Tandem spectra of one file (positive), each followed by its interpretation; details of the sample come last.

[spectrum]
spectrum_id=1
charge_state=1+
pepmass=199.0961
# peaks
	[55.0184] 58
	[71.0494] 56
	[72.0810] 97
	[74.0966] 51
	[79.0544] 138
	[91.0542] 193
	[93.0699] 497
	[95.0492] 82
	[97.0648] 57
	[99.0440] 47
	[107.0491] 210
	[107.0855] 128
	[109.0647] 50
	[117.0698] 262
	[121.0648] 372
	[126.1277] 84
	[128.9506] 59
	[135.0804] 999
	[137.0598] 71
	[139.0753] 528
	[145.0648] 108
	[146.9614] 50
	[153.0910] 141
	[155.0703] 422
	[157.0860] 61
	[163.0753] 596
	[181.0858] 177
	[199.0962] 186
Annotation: Fragments: 163.0753 C10H11O2+, 155.0703 C8H11O3+, 139.0753 C8H11O2+, 135.0804 C9H11O+, 121.0648 C8H9O+, 93.0699 C7H9+. The ion is C10H15O4+. Retention time: 2.4 min.

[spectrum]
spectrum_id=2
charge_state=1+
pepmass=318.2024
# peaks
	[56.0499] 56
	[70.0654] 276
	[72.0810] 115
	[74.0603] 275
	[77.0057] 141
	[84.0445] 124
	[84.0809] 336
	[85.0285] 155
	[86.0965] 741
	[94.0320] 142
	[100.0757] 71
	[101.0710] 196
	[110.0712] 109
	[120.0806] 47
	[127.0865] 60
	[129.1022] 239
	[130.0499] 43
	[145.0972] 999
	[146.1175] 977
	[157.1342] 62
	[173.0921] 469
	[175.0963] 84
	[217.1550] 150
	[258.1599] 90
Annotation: Main product ions: 173.0921 C7H13N2O3+, 146.1175 C7H16NO2+, 145.0972 C6H13N2O2+, 86.0965 C5H12N+, 84.0809 C5H10N+, 70.0654 C4H8N+. Likely formula C14H27N3O5 ([M+H]+, ion C14H28N3O5+). Class: Polypeptides. Retention time: 2.4 min.

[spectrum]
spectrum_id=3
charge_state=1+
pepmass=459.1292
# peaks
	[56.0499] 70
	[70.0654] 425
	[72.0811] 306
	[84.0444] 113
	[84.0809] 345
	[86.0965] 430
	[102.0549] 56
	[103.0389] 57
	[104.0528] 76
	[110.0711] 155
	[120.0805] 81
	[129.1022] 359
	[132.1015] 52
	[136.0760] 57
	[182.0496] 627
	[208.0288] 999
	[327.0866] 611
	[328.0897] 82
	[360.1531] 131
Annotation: Main product ions: 208.0288 C7H6N5OS+, 182.0496 C6H8N5S+, 86.0965 C5H12N+. Likely formula C16H22N6O8S ([M+H]+, ion C16H23N6O8S+). Retention time: 2.5 min.
Structure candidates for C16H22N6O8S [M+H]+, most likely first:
- CSc1nc(NC(=O)NC(C(=O)O)C(C)O)c2ncn(C3OC(CO)C(O)C3O)c2n1: 0.44
- CSc1nc(N(C(N)=O)C(C(=O)O)C(C)O)c2ncn(C3OC(CO)C(O)C3O)c2n1: 0.04
- none of these: 0.52

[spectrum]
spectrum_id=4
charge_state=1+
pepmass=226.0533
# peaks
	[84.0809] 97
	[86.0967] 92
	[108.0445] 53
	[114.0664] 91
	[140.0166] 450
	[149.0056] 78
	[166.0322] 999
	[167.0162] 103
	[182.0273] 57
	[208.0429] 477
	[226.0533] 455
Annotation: Main product ions: 208.0429 C10H10NO2S+, 166.0322 C8H8NOS+. Likely formula C10H11NO3S ([M+H]+, ion C10H12NO3S+). Retention time: 2.3 min.

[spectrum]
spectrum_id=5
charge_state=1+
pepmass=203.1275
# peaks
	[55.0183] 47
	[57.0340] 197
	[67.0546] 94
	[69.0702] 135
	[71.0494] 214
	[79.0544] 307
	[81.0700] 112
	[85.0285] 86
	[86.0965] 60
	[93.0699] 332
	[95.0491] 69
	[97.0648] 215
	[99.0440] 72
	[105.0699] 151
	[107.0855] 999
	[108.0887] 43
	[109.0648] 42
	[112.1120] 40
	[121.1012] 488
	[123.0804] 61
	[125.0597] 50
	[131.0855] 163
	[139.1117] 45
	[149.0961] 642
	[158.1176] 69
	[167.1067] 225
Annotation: Peaks explained: 149.0961 C10H13O+, 121.1012 C9H13+, 107.0855 C8H11+. Likely formula C10H18O4 ([M+H]+, ion C10H19O4+). Retention time: 2.5 min.

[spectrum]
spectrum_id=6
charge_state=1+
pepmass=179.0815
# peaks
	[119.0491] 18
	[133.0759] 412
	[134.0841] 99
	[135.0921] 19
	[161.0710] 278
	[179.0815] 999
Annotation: Assigned ions: 161.0710 C9H9N2O+, 135.0921 C8H11N2+, 133.0759 C8H9N2+. The ion is C9H11N2O2+. Retention time: 2.6 min.

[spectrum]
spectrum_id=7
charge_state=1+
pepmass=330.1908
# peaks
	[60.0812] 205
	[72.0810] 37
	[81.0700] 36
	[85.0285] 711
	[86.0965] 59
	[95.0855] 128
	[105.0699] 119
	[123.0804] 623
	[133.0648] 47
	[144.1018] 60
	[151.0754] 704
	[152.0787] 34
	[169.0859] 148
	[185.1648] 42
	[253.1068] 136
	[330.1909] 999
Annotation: Fragments: 253.1068 C13H17O5+, 169.0859 C9H13O3+, 151.0754 C9H11O2+, 123.0804 C8H11O+, 85.0285 C4H5O2+, 60.0812 C3H10N+. acylcarnitine; CAR 9:2;O2; C16H27NO6; [M+H]+. Only the carbons, unsaturation and extra oxygens of the chain are known. Retention time: 2.4 min.

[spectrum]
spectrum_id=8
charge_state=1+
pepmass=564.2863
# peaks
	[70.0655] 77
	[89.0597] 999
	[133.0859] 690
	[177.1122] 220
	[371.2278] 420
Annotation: Peaks explained: 133.0859 C6H13O3+, 89.0597 C4H9O2+. Likely formula C22H42O15 ([M+NH4]+, ion C22H46NO15+). Retention time: 2.4 min.
Structure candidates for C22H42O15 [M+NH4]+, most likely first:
- O=C(O)C1OC(OCCOCCOCCOCCOCCOCCOCCOCCO)C(O)C(O)C1O (in silico): 0.16
- none of these: 0.84

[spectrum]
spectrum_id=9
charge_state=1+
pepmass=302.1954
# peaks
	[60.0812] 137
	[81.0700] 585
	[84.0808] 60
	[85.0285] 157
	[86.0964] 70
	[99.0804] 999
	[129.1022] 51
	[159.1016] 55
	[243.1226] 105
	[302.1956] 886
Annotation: Fragment formulas: 99.0804 C6H11O+, 81.0700 C6H9+. Likely formula C15H27NO5 ([M+H]+, ion C15H28NO5+). Retention time: 2.4 min.
Structure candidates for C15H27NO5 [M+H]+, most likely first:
- CC1CCCC(CC(=O)OC(CC(=O)[O-])C[N+](C)(C)C)O1 (in silico): 0.12
- CCC1CCC(CC(=O)OC(CC(=O)[O-])C[N+](C)(C)C)O1 (in silico): 0.03
- none of these: 0.85

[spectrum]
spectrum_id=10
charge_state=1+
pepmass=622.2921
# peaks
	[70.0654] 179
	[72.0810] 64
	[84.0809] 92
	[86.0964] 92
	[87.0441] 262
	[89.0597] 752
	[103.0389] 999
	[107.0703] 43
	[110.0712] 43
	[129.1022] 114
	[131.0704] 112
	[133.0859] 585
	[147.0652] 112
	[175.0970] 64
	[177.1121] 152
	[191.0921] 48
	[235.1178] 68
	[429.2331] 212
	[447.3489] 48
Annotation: Main product ions: 103.0389 C4H7O3+, 89.0597 C4H9O2+. Likely formula C24H44O17 ([M+NH4]+, ion C24H48NO17+). Class: Organooxygen compounds. Retention time: 2.5 min.
Structure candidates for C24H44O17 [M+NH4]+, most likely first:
- O=C(COCCOCCOCCOCCOCCOCCOCCOCCO)OC1OC(C(=O)O)C(O)C(O)C1O (in silico): 0.14
- none of these: 0.86

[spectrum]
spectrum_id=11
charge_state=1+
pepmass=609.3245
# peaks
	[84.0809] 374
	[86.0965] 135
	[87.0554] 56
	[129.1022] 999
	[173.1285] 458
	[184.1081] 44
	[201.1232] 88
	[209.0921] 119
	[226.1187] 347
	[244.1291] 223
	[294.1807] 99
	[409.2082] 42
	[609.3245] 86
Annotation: Peaks explained: 173.1285 C8H17N2O2+, 129.1022 C6H13N2O+. Likely formula C28H44N6O9 ([M+H]+, ion C28H45N6O9+). Retention time: 2.4 min.

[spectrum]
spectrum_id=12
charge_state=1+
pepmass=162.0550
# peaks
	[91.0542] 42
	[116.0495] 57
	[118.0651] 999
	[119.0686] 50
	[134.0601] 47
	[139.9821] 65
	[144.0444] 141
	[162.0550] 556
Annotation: The precursor loses H2O (water) to 144.0444, CO (carbon monoxide) to 134.0601, CO2 (carbon dioxide) to 118.0651. Indole-3-carboxylic acid, C9H7NO2, [M+H]+, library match (level 2). SMILES c1(C(=O)O)c[nH]c2ccccc12. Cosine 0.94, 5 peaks. Retention time: 2.4 min.

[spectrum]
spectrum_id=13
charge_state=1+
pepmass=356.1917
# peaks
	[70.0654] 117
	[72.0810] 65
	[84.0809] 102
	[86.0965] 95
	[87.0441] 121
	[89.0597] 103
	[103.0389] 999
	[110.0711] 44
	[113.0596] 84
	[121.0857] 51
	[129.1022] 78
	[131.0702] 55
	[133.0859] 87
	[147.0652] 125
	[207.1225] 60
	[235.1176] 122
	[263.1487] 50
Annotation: Fragment formulas: 235.1176 C10H19O6+, 147.0652 C6H11O4+, 103.0389 C4H7O3+, 87.0441 C4H7O2+. Likely formula C14H26O9 ([M+NH4]+, ion C14H30NO9+). Retention time: 2.5 min.

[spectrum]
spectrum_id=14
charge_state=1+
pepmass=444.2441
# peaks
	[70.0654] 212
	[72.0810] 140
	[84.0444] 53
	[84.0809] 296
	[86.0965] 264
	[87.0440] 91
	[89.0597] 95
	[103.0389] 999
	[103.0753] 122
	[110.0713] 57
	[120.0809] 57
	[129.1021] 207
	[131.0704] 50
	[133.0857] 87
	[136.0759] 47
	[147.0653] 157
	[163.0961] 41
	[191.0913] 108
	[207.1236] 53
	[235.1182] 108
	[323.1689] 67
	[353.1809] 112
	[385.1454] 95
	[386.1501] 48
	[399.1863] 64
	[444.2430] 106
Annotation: Fragment formulas: 353.1809 C15H29O9+, 235.1182 C10H19O6+, 191.0913 C8H15O5+, 147.0653 C6H11O4+, 103.0753 C5H11O2+, 103.0389 C4H7O3+. The ion is C18H38NO11+. Retention time: 2.5 min.

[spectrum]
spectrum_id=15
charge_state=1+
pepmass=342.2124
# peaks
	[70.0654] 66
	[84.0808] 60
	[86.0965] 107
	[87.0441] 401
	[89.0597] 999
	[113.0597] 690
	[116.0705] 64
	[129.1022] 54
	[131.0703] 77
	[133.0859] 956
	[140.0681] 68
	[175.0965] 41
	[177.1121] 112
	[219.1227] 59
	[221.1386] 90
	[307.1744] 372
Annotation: Assigned ions: 133.0859 C6H13O3+, 113.0597 C6H9O2+, 89.0597 C4H9O2+. Likely formula C14H28O8 ([M+NH4]+, ion C14H32NO8+). Retention time: 2.5 min.

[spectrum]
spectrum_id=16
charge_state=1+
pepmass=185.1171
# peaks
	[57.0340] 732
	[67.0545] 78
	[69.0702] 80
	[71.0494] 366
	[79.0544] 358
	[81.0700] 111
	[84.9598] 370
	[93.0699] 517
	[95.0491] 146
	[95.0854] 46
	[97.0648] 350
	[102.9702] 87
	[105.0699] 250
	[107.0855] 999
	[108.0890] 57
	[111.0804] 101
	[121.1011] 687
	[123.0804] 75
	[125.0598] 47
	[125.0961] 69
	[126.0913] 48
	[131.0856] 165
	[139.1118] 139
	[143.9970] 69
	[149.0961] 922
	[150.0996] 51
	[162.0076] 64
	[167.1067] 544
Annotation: Peaks explained: 149.0961 C10H13O+, 107.0855 C8H11+, 57.0340 C3H5O+. Likely formula C10H16O3 ([M+H]+, ion C10H17O3+). Retention time: 2.5 min.

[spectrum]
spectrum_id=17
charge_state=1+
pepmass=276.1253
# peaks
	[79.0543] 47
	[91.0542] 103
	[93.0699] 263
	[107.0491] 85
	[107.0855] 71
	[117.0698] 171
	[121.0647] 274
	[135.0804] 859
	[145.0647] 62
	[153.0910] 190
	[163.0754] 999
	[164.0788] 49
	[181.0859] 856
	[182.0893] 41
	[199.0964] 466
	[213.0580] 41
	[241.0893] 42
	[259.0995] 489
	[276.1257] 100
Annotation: Fragments: 181.0859 C10H13O3+, 163.0754 C10H11O2+, 135.0804 C9H11O+. Likely formula C12H18O4S ([M+NH4]+, ion C12H22NO4S+). Retention time: 2.4 min.

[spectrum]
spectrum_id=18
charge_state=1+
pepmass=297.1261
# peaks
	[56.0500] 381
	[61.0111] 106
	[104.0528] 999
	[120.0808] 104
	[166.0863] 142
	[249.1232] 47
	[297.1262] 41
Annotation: Fragment formulas: 249.1232 C13H17N2O3+, 166.0863 C9H12NO2+, 120.0808 C8H10N+, 104.0528 C4H10NS+, 61.0111 C2H5S+, 56.0500 C3H6N+. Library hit: H-Met-Phe-OH; C14H20N2O3S; [M+H]+; CSCCC(N)C(=O)NC(Cc1ccccc1)C(=O)O. Retention time: 2.4 min.

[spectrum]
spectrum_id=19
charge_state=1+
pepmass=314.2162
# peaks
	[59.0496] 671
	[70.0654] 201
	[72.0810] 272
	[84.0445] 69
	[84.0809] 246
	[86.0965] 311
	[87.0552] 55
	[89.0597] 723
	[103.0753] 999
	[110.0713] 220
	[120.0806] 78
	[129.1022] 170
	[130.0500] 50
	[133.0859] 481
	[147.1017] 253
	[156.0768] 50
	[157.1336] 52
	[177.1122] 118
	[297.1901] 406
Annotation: Assigned ions: 103.0753 C5H11O2+, 89.0597 C4H9O2+, 59.0496 C3H7O+. The ion is C13H32NO7+. Retention time: 2.4 min.

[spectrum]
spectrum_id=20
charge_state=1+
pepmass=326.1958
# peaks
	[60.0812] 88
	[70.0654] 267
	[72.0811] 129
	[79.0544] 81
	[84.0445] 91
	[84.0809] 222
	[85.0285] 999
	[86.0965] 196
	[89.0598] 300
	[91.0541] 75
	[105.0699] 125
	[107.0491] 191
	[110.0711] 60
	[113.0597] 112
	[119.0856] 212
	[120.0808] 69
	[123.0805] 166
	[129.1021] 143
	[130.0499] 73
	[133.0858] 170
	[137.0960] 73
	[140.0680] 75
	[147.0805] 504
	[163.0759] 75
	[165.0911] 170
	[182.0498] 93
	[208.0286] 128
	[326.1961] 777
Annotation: Fragments: 147.0805 C10H11O+, 85.0285 C4H5O2+, 70.0654 C4H8N+. acylcarnitine; CAR 10:3;O; C17H27NO5; [M+H]+. Retention time: 2.5 min.

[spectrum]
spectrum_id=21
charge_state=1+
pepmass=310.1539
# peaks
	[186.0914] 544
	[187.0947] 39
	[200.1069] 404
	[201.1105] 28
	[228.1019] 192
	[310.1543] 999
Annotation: Fragment formulas: 228.1019 C14H14NO2+, 200.1069 C13H14NO+, 186.0914 C12H12NO+. Likely formula C18H19N3O2 ([M+H]+, ion C18H20N3O2+). Class: Indoles and derivatives. Retention time: 2.4 min.
Structure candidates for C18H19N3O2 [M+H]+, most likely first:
- Cc1nccn1CC1CCc2c(c3cccc(O)c3n2C)C1=O: 0.27
- Cc1nccn1CC1CCc2c(c3ccc(O)cc3n2C)C1=O: 0.13
- Cc1nccn1CC1CCc2c(c3cc(O)ccc3n2C)C1=O: 0.10
- none of these: 0.50

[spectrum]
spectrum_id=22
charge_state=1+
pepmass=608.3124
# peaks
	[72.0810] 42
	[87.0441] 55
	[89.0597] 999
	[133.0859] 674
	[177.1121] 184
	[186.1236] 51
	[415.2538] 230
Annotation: Fragments: 415.2538 C18H39O10+, 177.1121 C8H17O4+, 133.0859 C6H13O3+, 89.0597 C4H9O2+, 87.0441 C4H7O2+. Likely formula C24H46O16 ([M+NH4]+, ion C24H50NO16+). Retention time: 2.5 min.
Structure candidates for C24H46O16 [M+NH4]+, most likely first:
- O=C(O)C1OC(OCCOCCOCCOCCOCCOCCOCCOCCOCCO)C(O)C(O)C1O (in silico): 0.12
- none of these: 0.88

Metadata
Source: Homo sapiens
Instrument: Q Exactive
Preparation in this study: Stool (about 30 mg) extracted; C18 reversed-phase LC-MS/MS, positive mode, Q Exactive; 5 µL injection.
Material: feces
Method: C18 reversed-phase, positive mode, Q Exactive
Clinical group: inflammatory bowel disease
Dataset: SEED - Hyperbaric
